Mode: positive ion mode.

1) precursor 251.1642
83.0493, Intensität 0.68 (C5H7O+ (C10H16O2 lost))
99.0441, Intensität 0.98 (C5H7O2+ (C10H16O lost))
107.0855, Intensität 0.40 (C8H11+ (C7H12O3 lost))
123.0805, Intensität 0.50 (C8H11O+ (C7H12O2 lost))
133.1013, Intensität 0.43 (C10H13+ (C5H10O3 lost))
149.0962, Intensität 0.54 (C10H13O+ (C5H10O2 lost))
175.1120, Intensität 0.55 (C12H15O+ (C3H8O2 lost))
215.1432, Intensität 0.50 (C15H19O+ (2 H2O lost))
233.1537, Intensität 1.00 (C15H21O2+ (H2O lost))
251.1642, Intensität 0.74 (C15H23O3+ (precursor))
Interpretation: Likely formula C15H22O3 ([M+H]+, ion C15H23O3+). Eluted at 417 s.

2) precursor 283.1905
99.0441, Intensität 0.20 (C5H7O2+ (C11H20O2 lost))
105.0336, Intensität 0.50 (C7H5O+ (C9H22O3 lost))
117.0547, Intensität 0.23 (C5H9O3+ (C11H18O lost))
125.0962, Intensität 0.16 (C8H13O+ (C8H14O3 lost))
149.0598, Intensität 1.00 (C9H9O2+ (C7H18O2 lost))
205.1589, Intensität 0.21 (C14H21O+ (C2H6O3 lost))
219.1744, Intensität 0.58 (C15H23O+ (CH2O2 + H2O lost))
247.1696, Intensität 0.20 (C16H23O2+ (2 H2O lost))
265.1803, Intensität 0.31 (C16H25O3+ (H2O lost))
283.1910, Intensität 0.13 (C16H27O4+ (precursor))
Interpretation: Likely formula C16H26O4 ([M+H]+, ion C16H27O4+). Eluted at 415 s.

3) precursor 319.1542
123.0804, Intensität 0.71 (C8H11O+ (C10H12O4 lost))
125.0598, Intensität 0.56 (C7H9O2+ (C11H14O3 lost))
131.0492, Intensität 0.48 (C9H7O+ (C9H16O4 lost))
137.0598, Intensität 0.54 (C8H9O2+ (C10H14O3 lost))
151.0755, Intensität 0.88 (C9H11O2+ (C9H12O3 lost))
163.0755, Intensität 0.38 (C10H11O2+ (C8H12O3 lost))
177.0548, Intensität 0.72 (C10H9O3+ (C8H14O2 lost))
259.1331, Intensität 0.37 (C16H19O3+ (C2H4O2 lost))
301.1441, Intensität 0.78 (C18H21O4+ (H2O lost))
319.1549, Intensität 1.00 (C18H23O5+ (precursor))
Interpretation: Composition C18H23O5+; not identified further. Eluted at 416 s.

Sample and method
Source given for the study: environmental samples
MS platform: Q Exactive
Study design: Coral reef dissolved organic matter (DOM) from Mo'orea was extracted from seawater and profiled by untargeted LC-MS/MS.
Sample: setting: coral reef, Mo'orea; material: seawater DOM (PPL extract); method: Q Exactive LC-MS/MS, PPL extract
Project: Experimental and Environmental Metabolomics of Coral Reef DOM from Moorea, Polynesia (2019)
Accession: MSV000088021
